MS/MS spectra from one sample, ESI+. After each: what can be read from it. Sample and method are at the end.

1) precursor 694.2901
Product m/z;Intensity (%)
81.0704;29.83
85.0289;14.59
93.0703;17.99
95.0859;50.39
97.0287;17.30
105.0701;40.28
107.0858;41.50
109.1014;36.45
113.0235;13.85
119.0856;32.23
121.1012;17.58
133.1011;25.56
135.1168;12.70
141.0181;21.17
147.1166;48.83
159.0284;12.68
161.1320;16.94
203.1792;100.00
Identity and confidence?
Ion formula probably C30H48NO17+. Another ion of the same compound would help confirm this. tR 4.2 min.
Annotated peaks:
- 81.0704: C6H9+
- 85.0289: C4H5O2+
- 93.0703: C7H9+
- 95.0859: C7H11+
- 97.0287: C5H5O2+
- 105.0701: C8H9+
- 107.0858: C8H11+
- 109.1014: C8H13+
- 113.0235: C5H5O3+
- 119.0856: C9H11+
- 121.1012: C9H13+
- 133.1011: C10H13+
- 135.1168: C10H15+
- 141.0181: C6H5O4+
- 147.1166: C11H15+
- 159.0284: C6H7O5+
- 161.1320: C12H17+
- 203.1792: C15H23+

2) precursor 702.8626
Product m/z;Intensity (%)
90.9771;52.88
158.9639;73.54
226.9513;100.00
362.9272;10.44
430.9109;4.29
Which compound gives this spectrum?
Unassigned. tR 9.5 min.

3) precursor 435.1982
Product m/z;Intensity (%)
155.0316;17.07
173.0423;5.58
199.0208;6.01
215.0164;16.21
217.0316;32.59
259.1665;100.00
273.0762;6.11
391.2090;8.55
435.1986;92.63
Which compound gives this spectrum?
C21H32NaO8+; most likely C21H32O8 as [M+Na]+. No structure assigned. tR 4.5 min.
Annotated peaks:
- 155.0316: C5H8NaO4+
- 173.0423: C5H10NaO5+
- 199.0208: C6H8NaO6+
- 215.0164: C6H8NaO7+
- 217.0316: C6H10NaO7+
- 259.1665: C15H24NaO2+
- 391.2090: C20H32NaO6+
- 435.1986: C21H32NaO8+ (precursor)

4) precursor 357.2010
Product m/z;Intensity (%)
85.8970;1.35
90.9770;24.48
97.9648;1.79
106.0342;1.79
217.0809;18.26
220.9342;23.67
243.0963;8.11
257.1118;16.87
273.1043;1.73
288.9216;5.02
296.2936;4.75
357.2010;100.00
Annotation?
No confident match or formula. tR 5.5 min.

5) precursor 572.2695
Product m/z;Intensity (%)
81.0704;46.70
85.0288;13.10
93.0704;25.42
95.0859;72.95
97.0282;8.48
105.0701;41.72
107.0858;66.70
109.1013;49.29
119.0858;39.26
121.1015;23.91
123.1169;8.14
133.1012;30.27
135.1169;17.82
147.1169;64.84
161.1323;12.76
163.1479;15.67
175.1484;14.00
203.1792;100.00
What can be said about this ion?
C27H42NO12+; most likely C27H38O12 as [M+NH4]+. No structure assigned. tR 4.7 min.
Annotated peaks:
- 81.0704: C6H9+
- 85.0288: C4H5O2+
- 93.0704: C7H9+
- 95.0859: C7H11+
- 97.0282: C5H5O2+
- 105.0701: C8H9+
- 107.0858: C8H11+
- 109.1013: C8H13+
- 119.0858: C9H11+
- 121.1015: C9H13+
- 123.1169: C9H15+
- 133.1012: C10H13+
- 135.1169: C10H15+
- 147.1169: C11H15+
- 161.1323: C12H17+
- 163.1479: C12H19+
- 175.1484: C13H19+
- 203.1792: C15H23+

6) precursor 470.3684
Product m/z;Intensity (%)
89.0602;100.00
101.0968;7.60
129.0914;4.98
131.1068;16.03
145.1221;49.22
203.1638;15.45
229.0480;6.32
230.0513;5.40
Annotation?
C23H52NO8+; most likely C23H48O8 as [M+NH4]+. No structure assigned. Class: Organooxygen compounds. tR 5.2 min.
Annotated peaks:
- 89.0602: C4H9O2+
- 101.0968: C6H13O+
- 129.0914: C7H13O2+
- 131.1068: C7H15O2+
- 145.1221: C8H17O2+
- 203.1638: C11H23O3+

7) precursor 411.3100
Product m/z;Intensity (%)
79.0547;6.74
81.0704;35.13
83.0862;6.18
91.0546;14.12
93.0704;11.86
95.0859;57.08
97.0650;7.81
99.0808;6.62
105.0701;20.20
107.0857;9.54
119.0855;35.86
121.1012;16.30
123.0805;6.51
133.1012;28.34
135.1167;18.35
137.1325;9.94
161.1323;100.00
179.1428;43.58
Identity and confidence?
C24H43O5+; most likely C24H42O5 as [M+H]+. No structure assigned. tR 6.7 min.
Annotated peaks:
- 79.0547: C6H7+
- 81.0704: C6H9+
- 83.0862: C6H11+
- 91.0546: C7H7+
- 93.0704: C7H9+
- 95.0859: C7H11+
- 97.0650: C6H9O+
- 99.0808: C6H11O+
- 105.0701: C8H9+
- 107.0857: C8H11+
- 119.0855: C9H11+
- 121.1012: C9H13+
- 123.0805: C8H11O+
- 133.1012: C10H13+
- 135.1167: C10H15+
- 137.1325: C10H17+
- 161.1323: C12H17+
- 179.1428: C12H19O+

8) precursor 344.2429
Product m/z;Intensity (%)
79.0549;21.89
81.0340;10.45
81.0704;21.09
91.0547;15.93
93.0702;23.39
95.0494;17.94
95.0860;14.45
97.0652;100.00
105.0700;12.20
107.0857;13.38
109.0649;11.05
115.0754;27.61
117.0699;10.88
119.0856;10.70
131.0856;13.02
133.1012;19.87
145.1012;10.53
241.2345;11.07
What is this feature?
C18H34NO5+; most likely C18H30O5 as [M+NH4]+. No structure assigned. tR 4.6 min.
Annotated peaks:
- 79.0549: C6H7+
- 81.0340: C5H5O+
- 81.0704: C6H9+
- 91.0547: C7H7+
- 93.0702: C7H9+
- 95.0494: C6H7O+
- 95.0860: C7H11+
- 97.0652: C6H9O+
- 105.0700: C8H9+
- 107.0857: C8H11+
- 109.0649: C7H9O+
- 115.0754: C6H11O2+
- 117.0699: C9H9+
- 119.0856: C9H11+
- 131.0856: C10H11+
- 133.1012: C10H13+
- 145.1012: C11H13+

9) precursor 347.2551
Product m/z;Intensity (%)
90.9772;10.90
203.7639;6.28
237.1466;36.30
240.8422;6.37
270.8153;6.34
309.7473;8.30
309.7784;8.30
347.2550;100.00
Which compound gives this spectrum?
Not annotated. tR 8.1 min.

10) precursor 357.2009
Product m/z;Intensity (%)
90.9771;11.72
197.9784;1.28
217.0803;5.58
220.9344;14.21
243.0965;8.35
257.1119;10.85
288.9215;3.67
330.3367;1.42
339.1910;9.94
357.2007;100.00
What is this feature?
No annotation. tR 5.4 min.

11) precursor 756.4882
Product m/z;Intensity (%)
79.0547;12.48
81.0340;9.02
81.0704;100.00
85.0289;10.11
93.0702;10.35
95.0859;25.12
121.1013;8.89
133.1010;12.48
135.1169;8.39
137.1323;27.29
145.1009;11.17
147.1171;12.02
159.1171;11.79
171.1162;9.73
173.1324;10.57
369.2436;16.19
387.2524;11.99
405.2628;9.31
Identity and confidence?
C40H70NO12+; most likely C40H66O12 as [M+NH4]+. No structure assigned. tR 8.1 min.
Annotated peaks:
- 79.0547: C6H7+
- 81.0340: C5H5O+
- 81.0704: C6H9+
- 85.0289: C4H5O2+
- 93.0702: C7H9+
- 95.0859: C7H11+
- 121.1013: C9H13+
- 133.1010: C10H13+
- 135.1169: C10H15+
- 137.1323: C10H17+
- 145.1009: C11H13+
- 147.1171: C11H15+
- 159.1171: C12H15+
- 171.1162: C13H15+
- 173.1324: C13H17+
- 369.2436: C24H33O3+
- 387.2524: C24H35O4+
- 405.2628: C24H37O5+

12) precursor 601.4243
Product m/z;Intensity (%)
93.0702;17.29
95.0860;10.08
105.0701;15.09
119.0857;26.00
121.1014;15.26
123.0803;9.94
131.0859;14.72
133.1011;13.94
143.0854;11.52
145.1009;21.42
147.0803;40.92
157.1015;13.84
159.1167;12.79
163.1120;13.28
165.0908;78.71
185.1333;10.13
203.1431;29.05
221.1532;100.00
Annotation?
Composition C40H57O4+; not identified further. Class: Prenol lipids. tR 9.9 min.
Annotated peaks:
- 93.0702: C7H9+
- 95.0860: C7H11+
- 105.0701: C8H9+
- 119.0857: C9H11+
- 121.1014: C9H13+
- 123.0803: C8H11O+
- 131.0859: C10H11+
- 133.1011: C10H13+
- 143.0854: C11H11+
- 145.1009: C11H13+
- 147.0803: C10H11O+
- 157.1015: C12H13+
- 159.1167: C12H15+
- 163.1120: C11H15O+
- 165.0908: C10H13O2+
- 185.1333: C14H17+
- 203.1431: C14H19O+
- 221.1532: C14H21O2+

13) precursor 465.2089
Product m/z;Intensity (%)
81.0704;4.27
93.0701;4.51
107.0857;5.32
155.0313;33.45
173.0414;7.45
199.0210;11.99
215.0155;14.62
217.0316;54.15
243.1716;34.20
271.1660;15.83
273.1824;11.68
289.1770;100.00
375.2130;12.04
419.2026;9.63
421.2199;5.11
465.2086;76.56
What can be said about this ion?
C22H34NaO9+; most likely C22H34O9 as [M+Na]+. No structure assigned. tR 4.8 min.
Annotated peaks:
- 81.0704: C6H9+
- 93.0701: C7H9+
- 107.0857: C8H11+
- 155.0313: C5H8NaO4+
- 173.0414: C5H10NaO5+
- 199.0210: C6H8NaO6+
- 215.0155: C6H8NaO7+
- 217.0316: C6H10NaO7+
- 243.1716: C15H24NaO+
- 273.1824: C16H26NaO2+
- 289.1770: C16H26NaO3+
- 421.2199: C21H34NaO7+
- 465.2086: C22H34NaO9+ (precursor)

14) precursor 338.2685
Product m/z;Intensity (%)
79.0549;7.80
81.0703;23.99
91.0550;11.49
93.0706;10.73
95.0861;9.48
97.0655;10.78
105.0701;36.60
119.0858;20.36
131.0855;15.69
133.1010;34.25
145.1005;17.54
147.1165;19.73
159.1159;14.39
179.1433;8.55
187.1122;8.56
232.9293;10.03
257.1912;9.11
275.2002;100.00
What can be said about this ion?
Composition C20H36NO3+; not identified further. tR 6.0 min.
Annotated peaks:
- 79.0549: C6H7+
- 81.0703: C6H9+
- 91.0550: C7H7+
- 93.0706: C7H9+
- 95.0861: C7H11+
- 97.0655: C6H9O+
- 105.0701: C8H9+
- 119.0858: C9H11+
- 131.0855: C10H11+
- 133.1010: C10H13+
- 145.1005: C11H13+
- 147.1165: C11H15+
- 179.1433: C12H19O+
- 275.2002: C18H27O2+

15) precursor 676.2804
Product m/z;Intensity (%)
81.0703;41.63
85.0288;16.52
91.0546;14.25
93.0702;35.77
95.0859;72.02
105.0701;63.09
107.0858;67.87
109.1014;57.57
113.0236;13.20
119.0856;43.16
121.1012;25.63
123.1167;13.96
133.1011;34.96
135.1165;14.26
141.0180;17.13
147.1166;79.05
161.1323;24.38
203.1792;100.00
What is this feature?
C30H46NO16+; most likely C30H42O16 as [M+NH4]+. No structure assigned. tR 5.0 min.
Annotated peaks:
- 81.0703: C6H9+
- 85.0288: C4H5O2+
- 91.0546: C7H7+
- 93.0702: C7H9+
- 95.0859: C7H11+
- 105.0701: C8H9+
- 107.0858: C8H11+
- 109.1014: C8H13+
- 113.0236: C5H5O3+
- 119.0856: C9H11+
- 121.1012: C9H13+
- 123.1167: C9H15+
- 133.1011: C10H13+
- 135.1165: C10H15+
- 141.0180: C6H5O4+
- 147.1166: C11H15+
- 161.1323: C12H17+
- 203.1792: C15H23+

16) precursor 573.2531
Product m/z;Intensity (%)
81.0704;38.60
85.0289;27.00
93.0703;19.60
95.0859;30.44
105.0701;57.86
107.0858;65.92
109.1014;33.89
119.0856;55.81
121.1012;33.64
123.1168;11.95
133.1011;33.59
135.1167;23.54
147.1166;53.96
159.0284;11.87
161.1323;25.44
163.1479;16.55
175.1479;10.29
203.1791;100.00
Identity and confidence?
Ion formula probably C27H41O13+. tR 4.3 min.
Annotated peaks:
- 81.0704: C6H9+
- 85.0289: C4H5O2+
- 93.0703: C7H9+
- 95.0859: C7H11+
- 105.0701: C8H9+
- 107.0858: C8H11+
- 109.1014: C8H13+
- 119.0856: C9H11+
- 121.1012: C9H13+
- 123.1168: C9H15+
- 133.1011: C10H13+
- 135.1167: C10H15+
- 147.1166: C11H15+
- 159.0284: C6H7O5+
- 161.1323: C12H17+
- 163.1479: C12H19+
- 175.1479: C13H19+
- 203.1791: C15H23+

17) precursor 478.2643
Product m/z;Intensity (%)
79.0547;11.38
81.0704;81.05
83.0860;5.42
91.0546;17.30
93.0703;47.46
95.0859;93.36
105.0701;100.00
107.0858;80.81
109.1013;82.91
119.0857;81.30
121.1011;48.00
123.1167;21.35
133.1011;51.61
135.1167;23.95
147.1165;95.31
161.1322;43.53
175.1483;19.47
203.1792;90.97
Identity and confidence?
Ion formula probably C22H40NO10+. tR 4.5 min.
Annotated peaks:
- 79.0547: C6H7+
- 81.0704: C6H9+
- 83.0860: C6H11+
- 91.0546: C7H7+
- 93.0703: C7H9+
- 95.0859: C7H11+
- 105.0701: C8H9+
- 107.0858: C8H11+
- 109.1013: C8H13+
- 119.0857: C9H11+
- 121.1011: C9H13+
- 123.1167: C9H15+
- 133.1011: C10H13+
- 135.1167: C10H15+
- 147.1165: C11H15+
- 161.1322: C12H17+
- 175.1483: C13H19+
- 203.1792: C15H23+

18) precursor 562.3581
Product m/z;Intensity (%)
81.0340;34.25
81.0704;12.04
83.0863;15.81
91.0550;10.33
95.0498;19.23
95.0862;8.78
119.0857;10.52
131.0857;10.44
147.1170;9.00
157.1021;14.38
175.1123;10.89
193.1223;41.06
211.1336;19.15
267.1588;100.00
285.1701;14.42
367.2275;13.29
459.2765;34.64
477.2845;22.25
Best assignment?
C28H52NO10+; most likely C28H48O10 as [M+NH4]+. No structure assigned. tR 4.7 min.
Annotated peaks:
- 81.0340: C5H5O+
- 81.0704: C6H9+
- 83.0863: C6H11+
- 91.0550: C7H7+
- 95.0498: C6H7O+
- 95.0862: C7H11+
- 119.0857: C9H11+
- 131.0857: C10H11+
- 147.1170: C11H15+
- 157.1021: C12H13+
- 175.1123: C12H15O+
- 193.1223: C12H17O2+
- 211.1336: C12H19O3+
- 267.1588: C15H23O4+
- 285.1701: C15H25O5+
- 477.2845: C27H41O7+

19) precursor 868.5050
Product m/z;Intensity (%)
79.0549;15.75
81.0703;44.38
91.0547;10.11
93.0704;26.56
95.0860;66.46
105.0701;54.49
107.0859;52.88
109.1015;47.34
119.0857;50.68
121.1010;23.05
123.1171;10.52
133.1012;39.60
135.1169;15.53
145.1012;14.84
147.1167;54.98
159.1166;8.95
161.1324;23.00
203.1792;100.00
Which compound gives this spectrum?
Composition C45H74NO15+; not identified further. tR 9.0 min.
Annotated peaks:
- 79.0549: C6H7+
- 81.0703: C6H9+
- 91.0547: C7H7+
- 93.0704: C7H9+
- 95.0860: C7H11+
- 105.0701: C8H9+
- 107.0859: C8H11+
- 109.1015: C8H13+
- 119.0857: C9H11+
- 121.1010: C9H13+
- 123.1171: C9H15+
- 133.1012: C10H13+
- 135.1169: C10H15+
- 145.1012: C11H13+
- 147.1167: C11H15+
- 159.1166: C12H15+
- 161.1324: C12H17+
- 203.1792: C15H23+

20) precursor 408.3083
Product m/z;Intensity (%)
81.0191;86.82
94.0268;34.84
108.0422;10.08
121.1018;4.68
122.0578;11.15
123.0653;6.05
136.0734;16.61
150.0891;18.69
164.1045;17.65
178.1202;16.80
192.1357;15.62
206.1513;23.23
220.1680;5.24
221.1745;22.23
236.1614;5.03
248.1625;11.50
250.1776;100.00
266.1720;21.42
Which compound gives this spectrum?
Unassigned. tR 9.1 min.

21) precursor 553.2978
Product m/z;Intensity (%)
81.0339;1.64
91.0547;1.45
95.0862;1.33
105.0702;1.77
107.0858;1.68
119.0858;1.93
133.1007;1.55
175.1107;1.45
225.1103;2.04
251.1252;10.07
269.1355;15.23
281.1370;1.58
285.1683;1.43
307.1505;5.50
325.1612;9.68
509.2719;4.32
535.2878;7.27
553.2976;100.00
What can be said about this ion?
C27H46NaO10+; most likely C27H46O10 as [M+Na]+. No structure assigned. tR 4.3 min.
Annotated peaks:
- 81.0339: C5H5O+
- 91.0547: C7H7+
- 95.0862: C7H11+
- 105.0702: C8H9+
- 107.0858: C8H11+
- 119.0858: C9H11+
- 133.1007: C10H13+
- 225.1103: C10H18NaO4+
- 251.1252: C12H20NaO4+
- 269.1355: C12H22NaO5+
- 281.1370: C13H22NaO5+
- 285.1683: C13H26NaO5+
- 509.2719: C25H42NaO9+
- 535.2878: C27H44NaO9+
- 553.2976: C27H46NaO10+ (precursor)

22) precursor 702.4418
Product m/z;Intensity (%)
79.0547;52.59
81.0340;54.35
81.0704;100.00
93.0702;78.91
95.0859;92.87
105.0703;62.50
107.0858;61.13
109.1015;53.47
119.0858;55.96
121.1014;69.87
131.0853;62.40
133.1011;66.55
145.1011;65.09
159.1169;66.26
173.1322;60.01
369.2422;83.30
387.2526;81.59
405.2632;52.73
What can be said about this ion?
C36H64NO12+; most likely C36H60O12 as [M+NH4]+. No structure assigned. tR 6.9 min.
Annotated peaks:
- 79.0547: C6H7+
- 81.0340: C5H5O+
- 81.0704: C6H9+
- 93.0702: C7H9+
- 95.0859: C7H11+
- 105.0703: C8H9+
- 107.0858: C8H11+
- 109.1015: C8H13+
- 119.0858: C9H11+
- 121.1014: C9H13+
- 131.0853: C10H11+
- 133.1011: C10H13+
- 145.1011: C11H13+
- 159.1169: C12H15+
- 173.1322: C13H17+
- 369.2422: C24H33O3+
- 405.2632: C24H37O5+
Ranked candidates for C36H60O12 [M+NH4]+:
- CC(CC(O)C(O)C(C)(C)O)C1CCC2(C)C3CCC4C(C)(C(=O)OC5OC(CO)C(O)C(O)C5O)C(O)CC(O)C45CC35CCC12C (10%)
- CC(C(O)CC(O)C(C)(C)O)C1CCC2(C)C3CCC4C(C)(C(=O)OC5OC(CO)C(O)C(O)C5O)C(O)CC(O)C45CC35CCC12C (3%)
- other (87%)

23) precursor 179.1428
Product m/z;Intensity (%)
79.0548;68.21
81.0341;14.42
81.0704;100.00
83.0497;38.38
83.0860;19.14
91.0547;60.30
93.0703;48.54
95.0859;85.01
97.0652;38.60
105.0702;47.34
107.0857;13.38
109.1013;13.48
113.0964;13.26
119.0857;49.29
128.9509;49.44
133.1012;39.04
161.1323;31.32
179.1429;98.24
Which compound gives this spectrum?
Composition C12H19O+; not identified further. tR 6.4 min.
Annotated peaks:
- 79.0548: C6H7+
- 81.0341: C5H5O+
- 81.0704: C6H9+
- 83.0497: C5H7O+
- 83.0860: C6H11+
- 91.0547: C7H7+
- 93.0703: C7H9+
- 95.0859: C7H11+
- 97.0652: C6H9O+
- 105.0702: C8H9+
- 107.0857: C8H11+
- 109.1013: C8H13+
- 113.0964: C7H13O+
- 119.0857: C9H11+
- 133.1012: C10H13+
- 161.1323: C12H17+
- 179.1429: C12H19O+ (precursor)

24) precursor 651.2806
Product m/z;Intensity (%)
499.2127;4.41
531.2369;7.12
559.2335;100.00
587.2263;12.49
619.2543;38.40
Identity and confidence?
C37H39N4O7+; most likely C37H38N4O7 as [M+H]+. No structure assigned. Class: Tetrapyrroles and derivatives. tR 9.4 min.
Annotated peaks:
- 559.2335: C34H31N4O4+
- 619.2543: C36H35N4O6+
Ranked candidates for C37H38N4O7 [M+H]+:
- Petasiphyll A, C=Cc1c(C)c2cc3nc(c4c5[nH]c(cc6nc(cc1[nH]2)C(C=O)=C6CC)c(C)c5C(=O)C4(OC)C(=O)OC)C(CCC(=O)OC)C3C (13%)
- C=Cc1c(C)c2cc3nc(c(C(=O)C(=O)OC)c4nc(cc5[nH]c(cc1[nH]2)c(C)c5CC)C(C)=C4C(=O)OC)C(CCC(=O)OC)=C3C (in silico) (5%)
- other (82%)

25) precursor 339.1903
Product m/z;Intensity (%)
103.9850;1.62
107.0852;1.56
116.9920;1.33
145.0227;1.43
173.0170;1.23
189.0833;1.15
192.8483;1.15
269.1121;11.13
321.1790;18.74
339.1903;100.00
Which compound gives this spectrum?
No annotation. tR 5.8 min.

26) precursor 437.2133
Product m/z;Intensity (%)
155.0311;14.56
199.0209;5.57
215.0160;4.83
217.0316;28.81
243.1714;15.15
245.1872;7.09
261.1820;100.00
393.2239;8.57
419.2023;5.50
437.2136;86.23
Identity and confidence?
C21H34NaO8+; most likely C21H34O8 as [M+Na]+. No structure assigned. tR 4.2 min.
Annotated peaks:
- 155.0311: C5H8NaO4+
- 199.0209: C6H8NaO6+
- 215.0160: C6H8NaO7+
- 217.0316: C6H10NaO7+
- 243.1714: C15H24NaO+
- 245.1872: C15H26NaO+
- 261.1820: C15H26NaO2+
- 393.2239: C20H34NaO6+
- 437.2136: C21H34NaO8+ (precursor)

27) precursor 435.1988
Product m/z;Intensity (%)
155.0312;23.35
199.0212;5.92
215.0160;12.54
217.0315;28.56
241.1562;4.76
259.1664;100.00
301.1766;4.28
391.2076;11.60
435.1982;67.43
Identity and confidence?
C21H32NaO8+; most likely C21H32O8 as [M+Na]+. No structure assigned. tR 4.1 min.
Annotated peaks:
- 155.0312: C5H8NaO4+
- 199.0212: C6H8NaO6+
- 215.0160: C6H8NaO7+
- 217.0315: C6H10NaO7+
- 241.1562: C15H22NaO+
- 259.1664: C15H24NaO2+
- 435.1982: C21H32NaO8+ (precursor)

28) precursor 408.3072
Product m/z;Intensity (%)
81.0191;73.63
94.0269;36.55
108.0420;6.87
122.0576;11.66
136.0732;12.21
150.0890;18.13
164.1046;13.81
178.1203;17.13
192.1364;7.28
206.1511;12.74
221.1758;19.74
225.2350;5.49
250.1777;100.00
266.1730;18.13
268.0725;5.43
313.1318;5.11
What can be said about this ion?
No annotation. tR 9.2 min.

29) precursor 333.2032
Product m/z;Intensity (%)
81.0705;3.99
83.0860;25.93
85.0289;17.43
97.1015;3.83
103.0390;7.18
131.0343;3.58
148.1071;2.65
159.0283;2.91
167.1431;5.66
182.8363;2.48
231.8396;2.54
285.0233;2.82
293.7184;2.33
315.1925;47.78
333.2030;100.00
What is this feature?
C18H30NaO4+; most likely C18H30O4 as [M+Na]+. No structure assigned. Another ion of the same compound would help confirm this. tR 6.3 min.
Annotated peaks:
- 81.0705: C6H9+
- 83.0860: C6H11+
- 85.0289: C4H5O2+
- 97.1015: C7H13+
- 103.0390: C4H7O3+
- 131.0343: C5H7O4+
- 167.1431: C11H19O+
- 315.1925: C18H28NaO3+
- 333.2030: C18H30NaO4+ (precursor)

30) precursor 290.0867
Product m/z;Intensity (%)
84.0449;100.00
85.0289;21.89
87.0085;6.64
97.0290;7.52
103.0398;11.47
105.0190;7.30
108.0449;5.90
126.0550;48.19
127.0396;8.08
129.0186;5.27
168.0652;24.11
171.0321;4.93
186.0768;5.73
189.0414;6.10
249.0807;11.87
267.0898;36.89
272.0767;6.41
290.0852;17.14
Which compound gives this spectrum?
Composition C11H16NO8+; not identified further. tR 4.5 min.
Annotated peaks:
- 84.0449: C4H6NO+
- 85.0289: C4H5O2+
- 87.0085: C3H3O3+
- 97.0290: C5H5O2+
- 103.0398: C4H7O3+
- 105.0190: C3H5O4+
- 108.0449: C6H6NO+
- 126.0550: C6H8NO2+
- 127.0396: C6H7O3+
- 129.0186: C5H5O4+
- 168.0652: C8H10NO3+
- 186.0768: C8H12NO4+
- 272.0767: C11H14NO7+
- 290.0852: C11H16NO8+ (precursor)

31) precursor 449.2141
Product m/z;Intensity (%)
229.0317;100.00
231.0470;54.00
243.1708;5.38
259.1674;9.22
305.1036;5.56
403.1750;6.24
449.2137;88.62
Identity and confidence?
C22H34NaO8+; most likely C22H34O8 as [M+Na]+. No structure assigned. tR 4.6 min.
Annotated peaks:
- 229.0317: C7H10NaO7+
- 231.0470: C7H12NaO7+
- 259.1674: C15H24NaO2+
- 449.2137: C22H34NaO8+ (precursor)

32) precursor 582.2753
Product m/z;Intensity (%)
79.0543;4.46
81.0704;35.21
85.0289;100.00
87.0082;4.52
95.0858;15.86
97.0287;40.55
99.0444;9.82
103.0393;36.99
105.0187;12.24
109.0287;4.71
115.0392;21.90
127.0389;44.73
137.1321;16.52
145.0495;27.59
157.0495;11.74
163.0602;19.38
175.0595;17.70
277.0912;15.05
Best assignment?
C25H44NO14+; most likely C25H40O14 as [M+NH4]+. No structure assigned. tR 4.2 min.
Annotated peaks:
- 79.0543: C6H7+
- 81.0704: C6H9+
- 85.0289: C4H5O2+
- 87.0082: C3H3O3+
- 95.0858: C7H11+
- 97.0287: C5H5O2+
- 99.0444: C5H7O2+
- 103.0393: C4H7O3+
- 105.0187: C3H5O4+
- 109.0287: C6H5O2+
- 115.0392: C5H7O3+
- 127.0389: C6H7O3+
- 137.1321: C10H17+
- 145.0495: C6H9O4+
- 157.0495: C7H9O4+
- 163.0602: C6H11O5+
- 175.0595: C7H11O5+
- 277.0912: C11H17O8+

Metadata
Organism: Stachytarpheta cayennensis
Instrument: Q Exactive
This injection: extract: methanol-water (4:1); method: C18 reverse phase, positive mode, Q Exactive; material: plant; latitude and longitude as deposited: 21.59 N, 157.96 W
Title: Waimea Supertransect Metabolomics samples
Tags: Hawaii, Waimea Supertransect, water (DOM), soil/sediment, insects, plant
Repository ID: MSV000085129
